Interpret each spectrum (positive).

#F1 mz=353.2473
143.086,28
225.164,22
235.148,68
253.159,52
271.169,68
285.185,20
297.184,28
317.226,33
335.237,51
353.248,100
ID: Ion formula C24H33O2+; adduct and structure open. Retention 4.6 min.
Peak formulas, by exact mass: 143.086 C11H11+; 225.164 C17H21+; 235.148 C18H19+; 253.159 C18H21O+; 271.169 C18H23O2+; 285.185 C19H25O2+; 297.184 C20H25O2+; 317.226 C24H29+; 335.237 C24H31O+; 353.248 C24H33O2+ precursor

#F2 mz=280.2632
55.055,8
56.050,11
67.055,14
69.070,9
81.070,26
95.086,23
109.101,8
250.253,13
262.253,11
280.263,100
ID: Ion formula C18H34NO+; adduct and structure open. Retention 5.3 min.
Peak formulas, by exact mass: 55.055 C4H7+; 56.050 C3H6N+; 67.055 C5H7+; 69.070 C5H9+; 81.070 C6H9+; 95.086 C7H11+; 109.101 C8H13+; 250.253 C17H32N+; 262.253 C18H32N+; 280.263 C18H34NO+ precursor

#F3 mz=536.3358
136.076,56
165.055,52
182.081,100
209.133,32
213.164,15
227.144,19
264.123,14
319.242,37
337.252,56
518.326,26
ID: Tyr-CA, C33H49NO7, [M+H-2H2O]+, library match (level 2). SMILES CC(CCC(=O)NC(Cc1ccc(O)cc1)C(=O)O)C1CCC2C3C(O)CC4CC(O)CCC4(C)C3CC(O)C12C. Retention 4.7 min.
Peak formulas, by exact mass: 136.076 C8H10NO+ tyrosine immonium; 165.055 C9H9O3+; 182.081 C9H12NO3+; 209.133 C16H17+; 213.164 C16H21+; 227.144 C16H19O+; 264.123 C14H18NO4+; 319.242 C24H31+; 337.252 C24H33O+; 518.326 C33H44NO4+

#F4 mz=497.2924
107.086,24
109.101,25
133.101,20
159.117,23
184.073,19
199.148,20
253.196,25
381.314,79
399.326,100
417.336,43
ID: Ion formula C27H45O6S+; adduct and structure open. Class: Steroids and steroid derivatives. Retention 4.7 min.
Peak formulas, by exact mass: 107.086 C8H11+; 109.101 C8H13+; 133.101 C10H13+; 159.117 C12H15+; 184.073 C9H12O4+•; 199.148 C15H19+; 253.196 C19H25+; 399.326 C27H43O2+; 417.336 C27H45O3+

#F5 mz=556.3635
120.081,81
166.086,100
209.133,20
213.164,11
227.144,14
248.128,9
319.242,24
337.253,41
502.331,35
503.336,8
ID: Level 2: Phe-CA | C33H49NO6 | [M+H]+ | CC(CCC(=O)NC(Cc1ccccc1)C(=O)O)C1CCC2C3C(O)CC4CC(O)CCC4(C)C3CC(O)C12C. Retention 5.3 min.
Peak formulas, by exact mass: 120.081 C8H10N+ phenylalanine immonium; 166.086 C9H12NO2+; 209.133 C16H17+; 213.164 C16H21+; 227.144 C16H19O+; 248.128 C14H18NO3+; 319.242 C24H31+; 337.253 C24H33O+; 502.331 C33H44NO3+

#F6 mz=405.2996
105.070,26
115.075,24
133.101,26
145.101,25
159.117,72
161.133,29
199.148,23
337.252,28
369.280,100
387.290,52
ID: Level 3: C25H40O4 | [M+H]+ | COC(=O)CCC(C)C1CCC2C3CC(=O)C4CC(O)CCC4(C)C3CCC12C or isomer. Belongs to Lipids and lipid-like molecules / Steroids and steroid derivatives. Retention 5.5 min.
Peak formulas, by exact mass: 105.070 C8H9+; 115.075 C6H11O2+; 133.101 C10H13+; 145.101 C11H13+; 159.117 C12H15+; 161.133 C12H17+; 199.148 C15H19+; 337.252 C24H33O+; 369.280 C25H37O2+; 387.290 C25H39O3+

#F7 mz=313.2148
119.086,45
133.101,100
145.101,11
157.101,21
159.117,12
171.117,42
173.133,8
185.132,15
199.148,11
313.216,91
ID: Ion formula probably C21H29O2+. Retention 5.0 min.
Peak formulas, by exact mass: 119.086 C9H11+; 133.101 C10H13+; 145.101 C11H13+; 157.101 C12H13+; 159.117 C12H15+; 171.117 C13H15+; 173.133 C13H17+; 185.132 C14H17+; 199.148 C15H19+; 313.216 C21H29O2+ precursor

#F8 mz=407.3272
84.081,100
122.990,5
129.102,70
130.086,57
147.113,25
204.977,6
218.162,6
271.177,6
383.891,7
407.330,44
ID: C24H43N2O3+; most likely C24H42N2O3 as [M+H]+. No structure assigned. Retention 5.4 min.
Peak formulas, by exact mass: 84.081 C5H10N+; 130.086 C6H12NO2+; 147.113 C6H15N2O2+; 407.330 C24H43N2O3+ precursor

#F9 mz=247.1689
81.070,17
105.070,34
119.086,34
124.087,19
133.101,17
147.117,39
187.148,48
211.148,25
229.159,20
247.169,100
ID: Ion formula C16H23O2+; adduct and structure open. Retention 5.6 min.
Peak formulas, by exact mass: 81.070 C6H9+; 105.070 C8H9+; 119.086 C9H11+; 133.101 C10H13+; 147.117 C11H15+; 187.148 C14H19+; 211.148 C16H19+; 229.159 C16H21O+; 247.169 C16H23O2+ precursor

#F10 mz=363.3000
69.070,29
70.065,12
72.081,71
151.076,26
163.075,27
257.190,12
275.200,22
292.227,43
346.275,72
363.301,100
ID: Ion formula C22H39N2O2+; adduct and structure open. Retention 4.8 min.
Peak formulas, by exact mass: 69.070 C5H9+; 70.065 C4H8N+; 72.081 C4H10N+; 151.076 C9H11O2+; 163.075 C10H11O2+; 275.200 C18H27O2+; 292.227 C18H30NO2+; 346.275 C22H36NO2+; 363.301 C22H39N2O2+ precursor

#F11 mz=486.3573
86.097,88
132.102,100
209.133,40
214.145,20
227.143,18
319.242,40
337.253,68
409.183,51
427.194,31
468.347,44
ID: Ion formula C30H48NO4+; adduct and structure open. Class: Steroids and steroid derivatives. Retention 5.2 min.
Peak formulas, by exact mass: 86.097 C5H12N+; 132.102 C6H14NO2+; 209.133 C16H17+; 214.145 C11H20NO3+; 227.143 C16H19O+; 337.253 C24H33O+; 468.347 C30H46NO3+

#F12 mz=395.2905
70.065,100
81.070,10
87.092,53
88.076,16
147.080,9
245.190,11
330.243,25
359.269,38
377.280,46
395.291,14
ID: C22H39N2O4+; most likely C22H38N2O4 as [M+H]+. No structure assigned. Retention 4.4 min.
Peak formulas, by exact mass: 70.065 C4H8N+; 81.070 C6H9+; 87.092 C4H11N2+; 88.076 C4H10NO+; 147.080 C10H11O+; 245.190 C17H25O+; 330.243 C21H32NO2+; 359.269 C22H35N2O2+; 377.280 C22H37N2O3+; 395.291 C22H39N2O4+ precursor

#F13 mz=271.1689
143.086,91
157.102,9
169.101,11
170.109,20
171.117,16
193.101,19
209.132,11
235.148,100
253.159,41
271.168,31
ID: Ion formula C18H23O2+; adduct and structure open. Retention 4.6 min.
Peak formulas, by exact mass: 143.086 C11H11+; 157.102 C12H13+; 169.101 C13H13+; 170.109 C13H14+•; 171.117 C13H15+; 193.101 C15H13+; 209.132 C16H17+; 235.148 C18H19+; 253.159 C18H21O+; 271.168 C18H23O2+ precursor

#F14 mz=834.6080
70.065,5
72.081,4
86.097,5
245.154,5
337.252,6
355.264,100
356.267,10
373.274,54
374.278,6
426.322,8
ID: Ion formula C48H84NO10+; adduct and structure open. Retention 4.9 min.
Peak formulas, by exact mass: 245.154 C16H21O2+; 337.252 C24H33O+; 355.264 C24H35O2+; 373.274 C24H37O3+; 426.322 C24H44NO5+

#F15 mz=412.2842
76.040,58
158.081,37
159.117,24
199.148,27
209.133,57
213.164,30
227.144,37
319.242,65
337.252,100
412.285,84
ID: Ion formula C26H38NO3+; adduct and structure open. Class: Steroids and steroid derivatives. Retention 4.5 min.
Peak formulas, by exact mass: 76.040 C2H6NO2+; 158.081 C7H12NO3+; 159.117 C12H15+; 199.148 C15H19+; 209.133 C16H17+; 213.164 C16H21+; 227.144 C16H19O+; 319.242 C24H31+; 337.252 C24H33O+; 412.285 C26H38NO3+ precursor

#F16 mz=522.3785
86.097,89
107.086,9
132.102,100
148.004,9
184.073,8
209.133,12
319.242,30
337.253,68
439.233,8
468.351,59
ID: [M+H]+ of C30H51NO6: Leucocholic acid, CC(C)CC(NC(=O)CCC(C)C1CCC2C3C(O)CC4CC(O)CCC4(C)C3CC(O)C12C)C(=O)O, or an isomer much like it. Class: Steroids and steroid derivatives. Retention 5.2 min.
Candidates for C30H51NO6 [M+H]+, with the chance of each: Leucocholic acid, CC(C)CC(NC(=O)CCC(C)C1CCC2C3C(O)CC4CC(O)CCC4(C)C3CC(O)C12C)C(=O)O: 0.08; Ile-CA, CCC(C)C(NC(=O)CCC(C)C1CCC2C3C(O)CC4CC(O)CCC4(C)C3CC(O)C12C)C(=O)O: 0.06; CC(CCC(=O)NCCCCCC(=O)O)C1CCC2C3C(O)CC4CC(O)CCC4(C)C3CC(O)C12C: 0.06; CCC(C)C(NC(=O)CCC(C)C1CCC2C3CC(O)C4CC(O)CCC4(C)C3CC(O)C12C)C(=O)O: 0.03; COC(=O)C(NC(=O)CCC(C)C1CCC2C3C(O)CC4CC(O)CCC4(C)C3CC(O)C12C)C(C)C: 0.03; other: 0.74
Peak formulas, by exact mass: 86.097 C5H12N+; 107.086 C8H11+; 132.102 C6H14NO2+; 209.133 C16H17+

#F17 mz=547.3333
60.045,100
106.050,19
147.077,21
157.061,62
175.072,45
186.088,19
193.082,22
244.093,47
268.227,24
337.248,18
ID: C25H47N4O9+; most likely C25H46N4O9 as [M+H]+. No structure assigned. Class: Polypeptides. Retention 5.5 min.
Candidates for C25H46N4O9 [M+H]+, with the chance of each: CCCCCCCCCCCCCC(=O)NCC(=O)NC(CO)C(=O)NC(CO)C(=O)NC(CO)C(=O)O (in silico): 0.15; other: 0.85
Peak formulas, by exact mass: 60.045 C2H6NO+; 106.050 C3H8NO3+; 147.077 C5H11N2O3+; 157.061 C6H9N2O3+; 175.072 C6H11N2O4+; 186.088 C7H12N3O3+; 193.082 C6H13N2O5+; 244.093 C9H14N3O5+; 268.227 C16H30NO2+; 337.248 C19H33N2O3+

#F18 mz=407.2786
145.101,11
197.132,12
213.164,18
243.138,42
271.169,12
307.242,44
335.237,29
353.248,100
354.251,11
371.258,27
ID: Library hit: 3-alpha-7-beta-12-keto; C24H38O5; [M+H]+; CC(CCC(=O)O)C1CCC2C3C(O)CC4CC(O)CCC4(C)C3CC(=O)C12C. Retention 4.6 min.
Peak formulas, by exact mass: 145.101 C11H13+; 197.132 C15H17+; 213.164 C16H21+; 307.242 C23H31+; 335.237 C24H31O+; 353.248 C24H33O2+; 371.258 C24H35O3+

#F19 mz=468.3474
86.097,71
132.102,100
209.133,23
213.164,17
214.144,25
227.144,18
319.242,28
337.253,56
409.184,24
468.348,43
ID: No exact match. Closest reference: Ile-DCA, CCC(C)C(NC(=O)CCC(C)C1CCC2C3CCC4CC(O)CCC4(C)C3CC(O)C12C)C(=O)O ([M+H-2H2O]+ 470.3629), shifted by -2.0157 (-H2). (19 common, 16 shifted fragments) Ion formula C30H46NO3+. Treat the relationship as a lead only. Co-elutes with F16, which gives this ion as a fragment: possibly formed in the source. Retention 5.2 min.
Peak formulas, by exact mass: 86.097 C5H12N+; 132.102 C6H14NO2+; 209.133 C16H17+; 213.164 C16H21+; 214.144 C11H20NO3+; 227.144 C16H19O+; 319.242 C24H31+; 337.253 C24H33O+; 468.348 C30H46NO3+ precursor

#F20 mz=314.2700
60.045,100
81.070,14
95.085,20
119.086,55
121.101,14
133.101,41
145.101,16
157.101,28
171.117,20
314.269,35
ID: Ion formula C18H36NO3+; adduct and structure open. Retention 4.5 min.
Candidates for C18H35NO3 [M+H]+, with the chance of each: 12-[5-hydroxy-6-(hydroxymethyl)piperidin-2-yl]dodecan-2-one, CC(=O)CCCCCCCCCCC1CCC(O)C(CO)N1: 0.10; Prosopinine, CCC(=O)CCCCCCCCCC1CCC(O)C(CO)N1: 0.07; other: 0.83
Peak formulas, by exact mass: 60.045 C2H6NO+; 81.070 C6H9+; 95.085 C7H11+; 119.086 C9H11+; 121.101 C9H13+; 133.101 C10H13+; 145.101 C11H13+; 157.101 C12H13+; 171.117 C13H15+; 314.269 C18H36NO3+ precursor

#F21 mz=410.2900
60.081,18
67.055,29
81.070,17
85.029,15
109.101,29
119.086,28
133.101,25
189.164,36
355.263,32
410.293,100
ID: Level 3: CAR 16:3;O | C23H39NO5 | [M+H]+. Retention 5.1 min.
Peak formulas, by exact mass: 60.081 C3H10N+; 67.055 C5H7+; 81.070 C6H9+; 85.029 C4H5O2+; 109.101 C8H13+; 119.086 C9H11+; 133.101 C10H13+; 189.164 C14H21+; 410.293 C23H40NO5+ precursor

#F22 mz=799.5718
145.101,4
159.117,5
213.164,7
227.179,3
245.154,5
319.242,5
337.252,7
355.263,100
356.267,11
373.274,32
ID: Ion formula C48H79O9+; adduct and structure open. This ion alone may not settle the call. Retention 4.9 min.
Peak formulas, by exact mass: 159.117 C12H15+; 213.164 C16H21+; 245.154 C16H21O2+; 319.242 C24H31+; 337.252 C24H33O+; 355.263 C24H35O2+; 373.274 C24H37O3+

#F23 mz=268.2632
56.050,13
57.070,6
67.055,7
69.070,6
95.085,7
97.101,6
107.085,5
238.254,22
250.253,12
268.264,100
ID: Ion formula C17H34NO+; adduct and structure open. Retention 5.5 min.
Peak formulas, by exact mass: 56.050 C3H6N+; 57.070 C4H9+; 67.055 C5H7+; 69.070 C5H9+; 95.085 C7H11+; 97.101 C7H13+; 107.085 C8H11+; 238.254 C16H32N+; 250.253 C17H32N+; 268.264 C17H34NO+ precursor

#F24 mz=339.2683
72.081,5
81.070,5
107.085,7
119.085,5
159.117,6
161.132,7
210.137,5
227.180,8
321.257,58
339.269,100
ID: Ion formula probably C24H35O+. Retention 5.3 min.
Peak formulas, by exact mass: 81.070 C6H9+; 107.085 C8H11+; 119.085 C9H11+; 159.117 C12H15+; 161.132 C12H17+; 227.180 C17H23+; 321.257 C24H33+; 339.269 C24H35O+ precursor

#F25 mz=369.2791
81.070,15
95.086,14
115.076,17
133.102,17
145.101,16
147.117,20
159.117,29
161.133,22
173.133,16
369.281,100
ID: Ion formula C25H37O2+; adduct and structure open. Class: Steroids and steroid derivatives. Retention 5.3 min.
Peak formulas, by exact mass: 81.070 C6H9+; 95.086 C7H11+; 115.076 C6H11O2+; 133.102 C10H13+; 145.101 C11H13+; 147.117 C11H15+; 159.117 C12H15+; 161.133 C12H17+; 173.133 C13H17+; 369.281 C25H37O2+ precursor

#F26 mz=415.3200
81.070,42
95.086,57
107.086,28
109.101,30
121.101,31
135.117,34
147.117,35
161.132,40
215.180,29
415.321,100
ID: Ion formula C27H43O3+; adduct and structure open. Class: Steroids and steroid derivatives. Retention 5.2 min.
Peak formulas, by exact mass: 81.070 C6H9+; 95.086 C7H11+; 107.086 C8H11+; 109.101 C8H13+; 121.101 C9H13+; 135.117 C10H15+; 147.117 C11H15+; 161.132 C12H17+; 215.180 C16H23+; 415.321 C27H43O3+ precursor

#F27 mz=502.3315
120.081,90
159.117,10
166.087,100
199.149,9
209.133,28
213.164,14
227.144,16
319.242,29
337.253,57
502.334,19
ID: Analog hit: Phe-DCA | CC(CCC(=O)NC(Cc1ccccc1)C(=O)O)C1CCC2C3CCC4CC(O)CCC4(C)C3CC(O)C12C | [M+H-2H2O]+ | delta -2.0157 | -H2. 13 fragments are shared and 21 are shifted. Ion formula C33H44NO3+. Retention 5.3 min.
Peak formulas, by exact mass: 120.081 C8H10N+; 159.117 C12H15+; 166.087 C9H12NO2+; 199.149 C15H19+; 209.133 C16H17+; 213.164 C16H21+; 227.144 C16H19O+; 319.242 C24H31+; 337.253 C24H33O+; 502.334 C33H44NO3+ precursor

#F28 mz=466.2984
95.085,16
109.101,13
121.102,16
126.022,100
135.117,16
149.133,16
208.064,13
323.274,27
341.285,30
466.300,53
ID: C26H45NO5S, seen as [M+H-H2O]+. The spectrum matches Taurolithocholic acid, C12CCC(C(C)CCC(=O)NCCS(=O)(=O)O)C1(C)CCC1C2CCC2CC(O)CCC21C (MSI level 2). Retention 5.3 min.
Peak formulas, by exact mass: 95.085 C7H11+; 109.101 C8H13+; 121.102 C9H13+; 126.022 C2H8NO3S+; 135.117 C10H15+; 149.133 C11H17+; 208.064 C7H14NO4S+; 323.274 C24H35+; 341.285 C24H37O+; 466.300 C26H44NO4S+ precursor

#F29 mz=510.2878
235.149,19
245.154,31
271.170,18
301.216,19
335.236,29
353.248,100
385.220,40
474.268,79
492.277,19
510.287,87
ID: Level 4: C27H44NO6S+. Retention 4.5 min.
Peak formulas, by exact mass: 235.149 C18H19+; 245.154 C16H21O2+; 271.170 C18H23O2+; 301.216 C20H29O2+; 353.248 C24H33O2+; 385.220 C24H33O2S+; 474.268 C27H40NO4S+; 492.277 C27H42NO5S+; 510.287 C27H44NO6S+ precursor

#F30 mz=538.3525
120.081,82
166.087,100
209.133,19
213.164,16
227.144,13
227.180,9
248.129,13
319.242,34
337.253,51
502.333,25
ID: Ion formula C33H48NO5+; adduct and structure open. Class: Steroids and steroid derivatives. Retention 5.3 min.
Candidates, with the chance of each: Phe-CA, CC(CCC(=O)NC(Cc1ccccc1)C(=O)O)C1CCC2C3C(O)CC4CC(O)CCC4(C)C3CC(O)C12C as [M+H-H2O]+: 0.30; 7-oxophenylalaninolithocholic acid, CC(CCC(=O)NC(Cc1ccccc1)C(=O)O)C1CCC2C3C(=O)CC4CC(O)CCC4(C)C3CCC12C as [M+H]+: 0.07; CC(CCC(=O)NC(Cc1ccccc1)C(=O)O)C1CCC2=C3CCC4CC(O)CCC4(C)C3CC(O)C21C as [M+H]+ (in silico): 0.04; other: 0.59
Peak formulas, by exact mass: 120.081 C8H10N+; 166.087 C9H12NO2+; 209.133 C16H17+; 213.164 C16H21+; 227.180 C17H23+; 248.129 C14H18NO3+; 319.242 C24H31+; 337.253 C24H33O+; 502.333 C33H44NO3+

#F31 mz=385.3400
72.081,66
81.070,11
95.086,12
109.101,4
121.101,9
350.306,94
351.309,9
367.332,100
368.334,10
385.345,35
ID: C22H45N2O3+; most likely C22H44N2O3 as [M+H]+. No structure assigned. Retention 4.8 min.
Peak formulas, by exact mass: 72.081 C4H10N+; 81.070 C6H9+; 95.086 C7H11+; 109.101 C8H13+; 121.101 C9H13+; 350.306 C22H40NO2+; 367.332 C22H43N2O2+; 385.345 C22H45N2O3+ precursor

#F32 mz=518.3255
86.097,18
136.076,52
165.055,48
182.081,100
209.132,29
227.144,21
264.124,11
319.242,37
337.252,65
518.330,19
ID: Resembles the [M+H-2H2O]+ spectrum of Tyr-DCA (CC(CCC(=O)NC(Cc1ccc(O)cc1)C(=O)O)C1CCC2C3CCC4CC(O)CCC4(C)C3CC(O)C12C, m/z 520.3421); the precursor differs by -H2. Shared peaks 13, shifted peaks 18. Ion formula C33H44NO4+. The formula is firmer than the structure. Retention 4.7 min.
Peak formulas, by exact mass: 136.076 C8H10NO+; 165.055 C9H9O3+; 182.081 C9H12NO3+; 209.132 C16H17+; 227.144 C16H19O+; 264.124 C14H18NO4+; 319.242 C24H31+; 337.252 C24H33O+; 518.330 C33H44NO4+ precursor

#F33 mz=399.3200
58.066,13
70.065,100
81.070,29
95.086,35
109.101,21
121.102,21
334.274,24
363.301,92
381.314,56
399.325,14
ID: C22H43N2O4+; most likely C22H42N2O4 as [M+H]+. No structure assigned. Retention 4.5 min.
Peak formulas, by exact mass: 58.066 C3H8N+; 70.065 C4H8N+; 81.070 C6H9+; 95.086 C7H11+; 109.101 C8H13+; 121.102 C9H13+; 334.274 C21H36NO2+; 363.301 C22H39N2O2+; 399.325 C22H43N2O4+ precursor

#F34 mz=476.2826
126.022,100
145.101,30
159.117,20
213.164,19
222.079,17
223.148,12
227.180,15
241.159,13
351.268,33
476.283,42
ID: Level 3: related to the [M+H-2H2O]+ ion of (((7a,12b)-7,12-dihydroxy-24-oxocholan-24-yl)amino)ethanesulfonic acid, CC(CCC(=O)NCCS(=O)(=O)O)C1CCC2C3C(O)CC4CCCCC4(C)C3CC(O)C12C, with +C (+12.0000 Da). (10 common, 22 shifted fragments) That gives C27H42NO4S+. The scaffold is a hypothesis. Retention 4.4 min.
Peak formulas, by exact mass: 126.022 C2H8NO3S+; 145.101 C11H13+; 159.117 C12H15+; 213.164 C16H21+; 223.148 C17H19+; 227.180 C17H23+; 241.159 C17H21O+; 351.268 C25H35O+; 476.283 C27H42NO4S+ precursor

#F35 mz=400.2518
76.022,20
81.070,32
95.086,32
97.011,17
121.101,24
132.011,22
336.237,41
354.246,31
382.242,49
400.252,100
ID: C21H38NO4S+; most likely C21H37NO4S as [M+H]+. No structure assigned. Retention 5.3 min.
Peak formulas, by exact mass: 76.022 C2H6NS+; 81.070 C6H9+; 95.086 C7H11+; 97.011 C5H5S+; 121.101 C9H13+; 132.011 C4H6NO2S+; 336.237 C20H34NOS+; 354.246 C20H36NO2S+; 382.242 C21H36NO3S+; 400.252 C21H38NO4S+ precursor

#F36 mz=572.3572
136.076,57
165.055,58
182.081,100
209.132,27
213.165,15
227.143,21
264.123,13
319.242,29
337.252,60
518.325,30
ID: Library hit: Tyr-CA; C33H49NO7; [M+H]+; C1C(O)CCC2(C)C1CC(O)C1C2CC(O)C2(C)C(C(C)CCC(=O)NC(Cc3ccc(O)cc3)C(=O)O)CCC12. Retention 4.7 min.
Peak formulas, by exact mass: 136.076 C8H10NO+ tyrosine immonium; 165.055 C9H9O3+; 182.081 C9H12NO3+; 209.132 C16H17+; 213.165 C16H21+; 227.143 C16H19O+; 264.123 C14H18NO4+; 319.242 C24H31+; 337.252 C24H33O+; 518.325 C33H44NO4+

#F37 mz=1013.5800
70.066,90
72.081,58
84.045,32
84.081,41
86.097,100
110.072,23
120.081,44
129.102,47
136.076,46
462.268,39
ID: Ion formula C52H89N2O13S2+; adduct and structure open. This ion alone may not settle the call. Retention 4.3 min.
Peak formulas, by exact mass: 70.066 C4H8N+; 72.081 C4H10N+; 84.045 C4H6NO+; 84.081 C5H10N+; 86.097 C5H12N+; 120.081 C8H10N+; 136.076 C8H10NO+; 462.268 C26H40NO4S+

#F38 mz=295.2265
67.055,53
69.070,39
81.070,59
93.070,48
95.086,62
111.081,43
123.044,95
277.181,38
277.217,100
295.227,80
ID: Ion formula C18H31O3+; adduct and structure open. Retention 4.4 min.
Peak formulas, by exact mass: 67.055 C5H7+; 69.070 C5H9+; 81.070 C6H9+; 93.070 C7H9+; 95.086 C7H11+; 111.081 C7H11O+; 123.044 C7H7O2+; 277.217 C18H29O2+; 295.227 C18H31O3+ precursor

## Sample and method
Source: Mus musculus
Acquired on: Q Exactive
Sample: method: reverse phase C18, positive ESI, Q Exactive; material: jejunum; extract: methanol-water (1:1)
Data set: ABX 3D Mouse Plates 1-16
Keywords: 3DMouse
Repository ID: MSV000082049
